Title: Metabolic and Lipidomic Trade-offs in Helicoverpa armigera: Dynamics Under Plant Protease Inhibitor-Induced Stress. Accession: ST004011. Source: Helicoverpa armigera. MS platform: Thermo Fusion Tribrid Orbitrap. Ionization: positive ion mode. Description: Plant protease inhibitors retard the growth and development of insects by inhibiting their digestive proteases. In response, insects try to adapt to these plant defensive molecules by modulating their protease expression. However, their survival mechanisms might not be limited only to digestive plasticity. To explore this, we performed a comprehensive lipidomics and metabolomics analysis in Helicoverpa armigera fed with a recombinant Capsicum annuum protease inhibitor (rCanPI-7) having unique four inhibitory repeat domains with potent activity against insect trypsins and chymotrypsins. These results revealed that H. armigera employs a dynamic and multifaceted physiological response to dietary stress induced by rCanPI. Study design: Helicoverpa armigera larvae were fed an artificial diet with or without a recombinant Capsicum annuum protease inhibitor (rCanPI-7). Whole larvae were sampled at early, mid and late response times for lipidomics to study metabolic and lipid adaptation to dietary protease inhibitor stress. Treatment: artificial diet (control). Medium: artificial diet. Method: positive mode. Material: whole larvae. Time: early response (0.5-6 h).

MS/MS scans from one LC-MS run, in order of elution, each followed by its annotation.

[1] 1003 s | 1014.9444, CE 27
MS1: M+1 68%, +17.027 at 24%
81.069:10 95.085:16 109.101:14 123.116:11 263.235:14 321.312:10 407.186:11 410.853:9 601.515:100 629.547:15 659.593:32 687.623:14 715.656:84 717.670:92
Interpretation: triacylglycerol; TG 62:3; C65H120O6; [M+NH4]+. Only the total of carbons and double bonds is known.
Peak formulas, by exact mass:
m/z 717.670 C47H89O4+
m/z 715.656 C47H87O4+
m/z 687.623 C45H83O4+
m/z 659.593 C43H79O4+
m/z 629.547 C41H73O4+
m/z 601.515 C39H69O4+
m/z 321.312 C22H41O+
m/z 263.235 C18H31O+
m/z 123.116 C9H15+
m/z 109.101 C8H13+
m/z 95.085 C7H11+
m/z 81.069 C6H9+

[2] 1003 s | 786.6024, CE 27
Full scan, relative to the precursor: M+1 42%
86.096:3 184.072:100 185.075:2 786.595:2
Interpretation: Composition C44H85NO8P+; not identified further. Likely class: Glycerophospholipids.
Peak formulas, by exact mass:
m/z 786.595 C44H85NO8P+ precursor
m/z 184.072 C5H15NO4P+

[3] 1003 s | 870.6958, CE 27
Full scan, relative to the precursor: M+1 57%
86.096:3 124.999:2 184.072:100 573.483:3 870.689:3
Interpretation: C50H97NO8P+; most likely C50H96NO8P as [M+H]+. No structure assigned. Likely class: Glycerophospholipids.
Peak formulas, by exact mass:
m/z 870.689 C50H97NO8P+ precursor
m/z 184.072 C5H15NO4P+

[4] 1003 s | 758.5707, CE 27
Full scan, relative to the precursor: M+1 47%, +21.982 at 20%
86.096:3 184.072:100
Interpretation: PC 34:2, C42H80NO8P, [M+H]+; phosphatidylcholine by its class-specific fragments.
Peak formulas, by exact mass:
m/z 184.072 C5H15NO4P+

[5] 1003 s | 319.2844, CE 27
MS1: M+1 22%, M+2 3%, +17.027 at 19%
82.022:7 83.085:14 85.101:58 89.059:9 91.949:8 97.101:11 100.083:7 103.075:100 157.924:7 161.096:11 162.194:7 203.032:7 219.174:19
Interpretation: C18H39O4+; most likely C18H38O4 as [M+H]+. No structure assigned. Likely class: Organooxygen compounds.
Peak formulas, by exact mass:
m/z 103.075 C5H11O2+
m/z 97.101 C7H13+
m/z 85.101 C6H13+
m/z 83.085 C6H11+
Ranked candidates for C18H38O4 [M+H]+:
1-[2-[2-(2-methoxyethoxy)ethoxy]ethoxy]undecane, CCCCCCCCCCCOCCOCCOCCOC 0.11
not listed 0.89

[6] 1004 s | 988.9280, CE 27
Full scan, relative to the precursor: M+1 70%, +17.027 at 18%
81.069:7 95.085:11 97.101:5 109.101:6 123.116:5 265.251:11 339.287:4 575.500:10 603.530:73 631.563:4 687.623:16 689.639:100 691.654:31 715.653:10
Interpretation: Level 3: TG 60:2 | C63H118O6 | [M+NH4]+. Sum composition; the individual chains are not resolved.
Peak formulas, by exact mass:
m/z 715.653 C47H87O4+
m/z 691.654 C45H87O4+
m/z 689.639 C45H85O4+
m/z 687.623 C45H83O4+
m/z 603.530 C39H71O4+
m/z 575.500 C37H67O4+
m/z 265.251 C18H33O+
m/z 123.116 C9H15+
m/z 109.101 C8H13+
m/z 97.101 C7H13+
m/z 95.085 C7H11+
m/z 81.069 C6H9+

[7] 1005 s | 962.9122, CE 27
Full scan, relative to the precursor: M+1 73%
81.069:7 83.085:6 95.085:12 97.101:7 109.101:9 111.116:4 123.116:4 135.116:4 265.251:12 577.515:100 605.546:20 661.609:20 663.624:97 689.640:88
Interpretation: Lipid: TG 58:1 (C61H116O6, [M+NH4]+). Only the total of carbons and double bonds is known.
Peak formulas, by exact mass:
m/z 689.640 C45H85O4+
m/z 663.624 C43H83O4+
m/z 661.609 C43H81O4+
m/z 605.546 C39H73O4+
m/z 577.515 C37H69O4+
m/z 265.251 C18H33O+
m/z 135.116 C10H15+
m/z 111.116 C8H15+
m/z 109.101 C8H13+
m/z 97.101 C7H13+
m/z 95.085 C7H11+
m/z 83.085 C6H11+
m/z 81.069 C6H9+

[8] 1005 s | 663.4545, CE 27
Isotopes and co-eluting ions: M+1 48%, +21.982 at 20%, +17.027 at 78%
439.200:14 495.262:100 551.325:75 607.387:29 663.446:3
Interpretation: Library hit: Tris(2,4-di-tert-butylphenyl)phosphate; C42H63O4P; [M+H]+; CC(C)(C)c1ccc(OP(=O)(Oc2ccc(C(C)(C)C)cc2C(C)(C)C)Oc2ccc(C(C)(C)C)cc2C(C)(C)C)c(C(C)(C)C)c1. Class: Organic acids and derivatives / Organic phosphoric acids and derivatives.
Peak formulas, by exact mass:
m/z 663.446 C42H64O4P+ precursor
m/z 607.387 C38H56O4P+ (C4H8 lost)
m/z 551.325 C34H48O4P+ (C8H16 lost)
m/z 495.262 C30H40O4P+ (C12H24 lost)
m/z 439.200 C26H32O4P+

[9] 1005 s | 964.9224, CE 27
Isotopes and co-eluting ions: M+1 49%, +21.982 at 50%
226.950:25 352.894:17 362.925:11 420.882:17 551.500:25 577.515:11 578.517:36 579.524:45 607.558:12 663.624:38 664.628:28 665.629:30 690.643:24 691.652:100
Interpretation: Precursor ion composition C61H122NO6+; no structure assigned.
Peak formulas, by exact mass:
m/z 663.624 C43H83O4+
m/z 551.500 C35H67O4+

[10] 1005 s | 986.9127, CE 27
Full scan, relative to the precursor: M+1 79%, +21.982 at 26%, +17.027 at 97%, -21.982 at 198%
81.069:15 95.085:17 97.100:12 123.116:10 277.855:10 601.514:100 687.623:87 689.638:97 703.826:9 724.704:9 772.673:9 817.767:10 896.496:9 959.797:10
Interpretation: Level 3: TG 60:3 | C63H116O6 | [M+NH4]+.
Peak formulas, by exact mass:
m/z 689.638 C45H85O4+
m/z 687.623 C45H83O4+
m/z 601.514 C39H69O4+
m/z 123.116 C9H15+
m/z 97.100 C7H13+
m/z 95.085 C7H11+
m/z 81.069 C6H9+

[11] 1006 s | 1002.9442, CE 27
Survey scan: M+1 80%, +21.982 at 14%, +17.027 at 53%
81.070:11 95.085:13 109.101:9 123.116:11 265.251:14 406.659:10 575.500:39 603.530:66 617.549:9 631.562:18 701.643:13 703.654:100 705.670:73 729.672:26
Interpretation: Level 3: TG 61:2 | C64H120O6 | [M+NH4]+. Only the total of carbons and double bonds is known.
Peak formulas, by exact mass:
m/z 729.672 C48H89O4+
m/z 705.670 C46H89O4+
m/z 703.654 C46H87O4+
m/z 631.562 C41H75O4+
m/z 617.549 C40H73O4+
m/z 603.530 C39H71O4+
m/z 575.500 C37H67O4+
m/z 265.251 C18H33O+
m/z 123.116 C9H15+
m/z 109.101 C8H13+
m/z 95.085 C7H11+
m/z 81.070 C6H9+

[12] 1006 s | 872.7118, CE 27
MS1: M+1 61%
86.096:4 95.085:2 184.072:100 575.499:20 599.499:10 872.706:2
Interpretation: [M+H]+ of PC 42:1, C50H98NO8P (rule-based lipid annotation).
Peak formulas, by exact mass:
m/z 872.706 C50H99NO8P+ precursor
m/z 575.499 C37H67O4+
m/z 184.072 C5H15NO4P+

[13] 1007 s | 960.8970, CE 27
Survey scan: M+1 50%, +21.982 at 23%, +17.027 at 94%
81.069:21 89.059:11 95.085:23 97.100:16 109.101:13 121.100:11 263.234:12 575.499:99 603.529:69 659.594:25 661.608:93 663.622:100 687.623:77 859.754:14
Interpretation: triacylglycerol; TG 58:2; C61H114O6; [M+NH4]+.
Peak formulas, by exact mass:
m/z 687.623 C45H83O4+
m/z 663.622 C43H83O4+
m/z 661.608 C43H81O4+
m/z 659.594 C43H79O4+
m/z 603.529 C39H71O4+
m/z 575.499 C37H67O4+
m/z 121.100 C9H13+
m/z 109.101 C8H13+
m/z 97.100 C7H13+
m/z 95.085 C7H11+
m/z 81.069 C6H9+

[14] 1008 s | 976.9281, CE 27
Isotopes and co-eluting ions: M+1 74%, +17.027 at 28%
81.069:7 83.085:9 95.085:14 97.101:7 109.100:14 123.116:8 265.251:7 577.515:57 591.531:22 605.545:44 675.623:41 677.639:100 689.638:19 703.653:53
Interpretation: Level 3: TG 59:1 | C62H118O6 | [M+NH4]+. Only the total of carbons and double bonds is known.
Peak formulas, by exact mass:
m/z 703.653 C46H87O4+
m/z 689.638 C45H85O4+
m/z 677.639 C44H85O4+
m/z 675.623 C44H83O4+
m/z 605.545 C39H73O4+
m/z 591.531 C38H71O4+
m/z 577.515 C37H69O4+
m/z 265.251 C18H33O+
m/z 123.116 C9H15+
m/z 109.100 C8H13+
m/z 97.101 C7H13+
m/z 95.085 C7H11+
m/z 83.085 C6H11+
m/z 81.069 C6H9+

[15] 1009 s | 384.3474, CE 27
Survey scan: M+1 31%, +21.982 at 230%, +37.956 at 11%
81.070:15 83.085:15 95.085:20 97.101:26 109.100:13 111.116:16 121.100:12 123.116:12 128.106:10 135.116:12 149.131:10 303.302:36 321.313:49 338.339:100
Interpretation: C23H46NO3+; most likely C23H45NO3 as [M+H]+. No structure assigned.
Peak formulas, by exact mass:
m/z 338.339 C22H44NO+ (CH2O2 lost)
m/z 321.313 C22H41O+ (CH5NO2 lost)
m/z 303.302 C22H39+ (CH7NO3 lost)
m/z 149.131 C11H17+
m/z 135.116 C10H15+
m/z 128.106 C7H14NO+
m/z 123.116 C9H15+
m/z 121.100 C9H13+
m/z 111.116 C8H15+
m/z 109.100 C8H13+
m/z 97.101 C7H13+
m/z 95.085 C7H11+
m/z 83.085 C6H11+
m/z 81.070 C6H9+

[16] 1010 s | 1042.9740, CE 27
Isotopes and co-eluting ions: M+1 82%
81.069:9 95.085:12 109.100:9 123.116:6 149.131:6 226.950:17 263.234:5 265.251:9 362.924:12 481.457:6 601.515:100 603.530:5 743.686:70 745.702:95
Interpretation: C67H128NO6+; most likely C67H124O6 as [M+NH4]+. No structure assigned. Likely class: Glycerolipids.
Peak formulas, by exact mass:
m/z 745.702 C49H93O4+
m/z 743.686 C49H91O4+
m/z 603.530 C39H71O4+
m/z 601.515 C39H69O4+
m/z 481.457 C31H61O3+
m/z 265.251 C18H33O+
m/z 149.131 C11H17+
m/z 123.116 C9H15+
m/z 109.100 C8H13+
m/z 95.085 C7H11+
m/z 81.069 C6H9+

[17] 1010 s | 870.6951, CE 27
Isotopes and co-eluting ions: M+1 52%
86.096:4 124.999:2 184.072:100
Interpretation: Level 3: PC 42:2 | C50H96NO8P | [M+H]+.
Peak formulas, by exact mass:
m/z 184.072 C5H15NO4P+

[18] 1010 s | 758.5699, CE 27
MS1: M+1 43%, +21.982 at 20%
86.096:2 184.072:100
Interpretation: [M+H]+ of PC 34:2, C42H80NO8P.
Peak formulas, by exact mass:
m/z 184.072 C5H15NO4P+

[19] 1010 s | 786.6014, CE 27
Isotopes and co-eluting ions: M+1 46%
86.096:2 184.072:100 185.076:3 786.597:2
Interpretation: Composition C44H85NO8P+; not identified further. Likely class: Glycerophospholipids.
Peak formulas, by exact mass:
m/z 786.597 C44H85NO8P+ precursor
m/z 184.072 C5H15NO4P+

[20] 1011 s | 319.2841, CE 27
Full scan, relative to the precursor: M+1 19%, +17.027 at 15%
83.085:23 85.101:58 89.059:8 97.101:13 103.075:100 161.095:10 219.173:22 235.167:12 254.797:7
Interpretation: C18H39O4+; most likely C18H38O4 as [M+H]+. No structure assigned. Likely class: Organooxygen compounds.
Peak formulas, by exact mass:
m/z 103.075 C5H11O2+
m/z 97.101 C7H13+
m/z 85.101 C6H13+
m/z 83.085 C6H11+
Ranked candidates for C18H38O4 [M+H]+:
1-[2-[2-(2-methoxyethoxy)ethoxy]ethoxy]undecane, CCCCCCCCCCCOCCOCCOCCOC 0.11
not listed 0.89

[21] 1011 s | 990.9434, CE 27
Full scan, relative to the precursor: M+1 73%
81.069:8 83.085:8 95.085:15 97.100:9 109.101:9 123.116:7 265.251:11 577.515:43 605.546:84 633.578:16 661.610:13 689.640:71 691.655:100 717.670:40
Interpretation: Lipid: TG 60:1 (C63H120O6, [M+NH4]+).
Peak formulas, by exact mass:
m/z 717.670 C47H89O4+
m/z 691.655 C45H87O4+
m/z 689.640 C45H85O4+
m/z 661.610 C43H81O4+
m/z 633.578 C41H77O4+
m/z 605.546 C39H73O4+
m/z 577.515 C37H69O4+
m/z 265.251 C18H33O+
m/z 123.116 C9H15+
m/z 109.101 C8H13+
m/z 97.100 C7H13+
m/z 95.085 C7H11+
m/z 83.085 C6H11+
m/z 81.069 C6H9+

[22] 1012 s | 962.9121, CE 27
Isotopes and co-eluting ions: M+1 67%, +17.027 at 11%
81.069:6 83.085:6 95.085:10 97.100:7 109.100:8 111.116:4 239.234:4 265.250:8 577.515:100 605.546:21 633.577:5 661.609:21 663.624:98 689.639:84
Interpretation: Level 3: TG 58:1 | C61H116O6 | [M+NH4]+. Sum composition; the individual chains are not resolved.
Peak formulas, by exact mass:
m/z 689.639 C45H85O4+
m/z 663.624 C43H83O4+
m/z 661.609 C43H81O4+
m/z 633.577 C41H77O4+
m/z 605.546 C39H73O4+
m/z 577.515 C37H69O4+
m/z 265.250 C18H33O+
m/z 109.100 C8H13+
m/z 97.100 C7H13+
m/z 95.085 C7H11+
m/z 83.085 C6H11+
m/z 81.069 C6H9+

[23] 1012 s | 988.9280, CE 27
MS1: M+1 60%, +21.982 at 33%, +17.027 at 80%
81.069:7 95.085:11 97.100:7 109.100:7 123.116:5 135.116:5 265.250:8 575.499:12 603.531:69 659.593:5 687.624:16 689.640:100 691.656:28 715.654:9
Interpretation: Lipid: TG 60:2 (C63H118O6, [M+NH4]+).
Peak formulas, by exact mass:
m/z 715.654 C47H87O4+
m/z 691.656 C45H87O4+
m/z 689.640 C45H85O4+
m/z 687.624 C45H83O4+
m/z 659.593 C43H79O4+
m/z 603.531 C39H71O4+
m/z 575.499 C37H67O4+
m/z 265.250 C18H33O+
m/z 135.116 C10H15+
m/z 123.116 C9H15+
m/z 109.100 C8H13+
m/z 97.100 C7H13+
m/z 95.085 C7H11+
m/z 81.069 C6H9+

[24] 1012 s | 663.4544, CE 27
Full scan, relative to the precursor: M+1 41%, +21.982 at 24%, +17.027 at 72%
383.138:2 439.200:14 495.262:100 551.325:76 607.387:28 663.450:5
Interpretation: [M+H]+, C42H63O4P, c1c(C(C)(C)C)ccc(OP(=O)(Oc2ccc(C(C)(C)C)cc2C(C)(C)C)Oc2ccc(C(C)(C)C)cc2C(C)(C)C)c1C(C)(C)C, Tris(2,4-di-tert-butylphenyl)phosphate [level 2]. Class: Organic acids and derivatives / Organic phosphoric acids and derivatives.
Peak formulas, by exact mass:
m/z 663.450 C42H64O4P+ precursor
m/z 607.387 C38H56O4P+ (C4H8 lost)
m/z 551.325 C34H48O4P+ (C8H16 lost)
m/z 495.262 C30H40O4P+ (C12H24 lost)
m/z 439.200 C26H32O4P+
m/z 383.138 C22H24O4P+

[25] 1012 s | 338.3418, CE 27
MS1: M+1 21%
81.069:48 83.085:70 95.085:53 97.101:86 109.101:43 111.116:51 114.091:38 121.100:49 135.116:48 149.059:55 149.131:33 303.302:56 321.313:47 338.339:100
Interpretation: C22H43NO, [M+H]+: FA 22:1 amide or an isomer (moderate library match). Class: fatty acid amide.
Peak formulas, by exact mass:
m/z 338.339 C22H44NO+ precursor
m/z 321.313 C22H41O+ (NH3 lost)
m/z 303.302 C22H39+ (H2O + NH3 lost)
m/z 149.131 C11H17+ (C11H27NO lost)
m/z 135.116 C10H15+
m/z 121.100 C9H13+
m/z 114.091 C6H12NO+
m/z 111.116 C8H15+
m/z 109.101 C8H13+
m/z 97.101 C7H13+
m/z 95.085 C7H11+
m/z 83.085 C6H11+
m/z 81.069 C6H9+

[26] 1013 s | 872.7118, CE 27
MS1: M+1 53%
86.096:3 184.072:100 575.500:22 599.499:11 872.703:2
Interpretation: Level 3: PC 42:1 | C50H98NO8P | [M+H]+.
Peak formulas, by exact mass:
m/z 872.703 C50H99NO8P+ precursor
m/z 575.500 C37H67O4+
m/z 184.072 C5H15NO4P+

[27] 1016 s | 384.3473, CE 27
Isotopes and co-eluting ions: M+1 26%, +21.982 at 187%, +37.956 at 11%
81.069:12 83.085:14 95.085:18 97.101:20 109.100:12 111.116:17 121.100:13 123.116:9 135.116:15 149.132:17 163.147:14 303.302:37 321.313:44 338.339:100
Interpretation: C23H46NO3+; most likely C23H45NO3 as [M+H]+. No structure assigned.
Peak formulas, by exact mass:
m/z 338.339 C22H44NO+ (CH2O2 lost)
m/z 321.313 C22H41O+ (CH5NO2 lost)
m/z 303.302 C22H39+ (CH7NO3 lost)
m/z 163.147 C12H19+
m/z 149.132 C11H17+
m/z 135.116 C10H15+
m/z 123.116 C9H15+
m/z 121.100 C9H13+
m/z 111.116 C8H15+
m/z 109.100 C8H13+
m/z 97.101 C7H13+
m/z 95.085 C7H11+
m/z 83.085 C6H11+
m/z 81.069 C6H9+
Ranked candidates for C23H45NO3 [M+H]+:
23-amino-23-oxotricosanoic acid, NC(=O)CCCCCCCCCCCCCCCCCCCCCC(=O)O 0.14
not listed 0.86

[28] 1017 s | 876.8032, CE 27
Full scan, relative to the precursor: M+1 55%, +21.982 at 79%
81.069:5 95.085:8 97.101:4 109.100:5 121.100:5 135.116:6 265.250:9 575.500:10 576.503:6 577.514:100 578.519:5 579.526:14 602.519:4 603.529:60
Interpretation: triacylglycerol; TG 52:2; C55H102O6; [M+NH4]+.
Peak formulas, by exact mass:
m/z 603.529 C39H71O4+
m/z 577.514 C37H69O4+
m/z 575.500 C37H67O4+
m/z 265.250 C18H33O+
m/z 135.116 C10H15+
m/z 121.100 C9H13+
m/z 109.100 C8H13+
m/z 95.085 C7H11+
m/z 81.069 C6H9+

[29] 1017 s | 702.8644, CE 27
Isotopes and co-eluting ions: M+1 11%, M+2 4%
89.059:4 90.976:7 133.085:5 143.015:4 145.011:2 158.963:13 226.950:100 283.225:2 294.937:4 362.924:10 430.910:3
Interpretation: Unassigned.

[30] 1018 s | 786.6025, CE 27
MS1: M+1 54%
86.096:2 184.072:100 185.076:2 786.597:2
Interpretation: Composition C44H85NO8P+; not identified further. Likely class: Glycerophospholipids.
Peak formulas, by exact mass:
m/z 786.597 C44H85NO8P+ precursor
m/z 184.072 C5H15NO4P+

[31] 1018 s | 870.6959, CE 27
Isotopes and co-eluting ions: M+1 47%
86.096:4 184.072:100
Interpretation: Level 3: PC 42:2 | C50H96NO8P | [M+H]+.
Peak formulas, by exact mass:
m/z 184.072 C5H15NO4P+

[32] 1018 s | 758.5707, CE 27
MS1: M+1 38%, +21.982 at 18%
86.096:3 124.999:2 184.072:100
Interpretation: phosphatidylcholine; PC 34:2; C42H80NO8P; [M+H]+.
Peak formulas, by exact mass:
m/z 184.072 C5H15NO4P+

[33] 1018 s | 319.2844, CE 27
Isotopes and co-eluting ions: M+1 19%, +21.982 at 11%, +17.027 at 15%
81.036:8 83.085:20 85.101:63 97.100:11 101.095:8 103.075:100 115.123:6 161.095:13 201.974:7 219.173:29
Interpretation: C18H39O4+; most likely C18H38O4 as [M+H]+. No structure assigned. Likely class: Organooxygen compounds.
Peak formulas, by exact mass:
m/z 103.075 C5H11O2+
m/z 101.095 C6H13O+
m/z 97.100 C7H13+
m/z 85.101 C6H13+
m/z 83.085 C6H11+
Ranked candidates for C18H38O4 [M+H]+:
1-[2-[2-(2-methoxyethoxy)ethoxy]ethoxy]undecane, CCCCCCCCCCCOCCOCCOCCOC 0.11
not listed 0.89
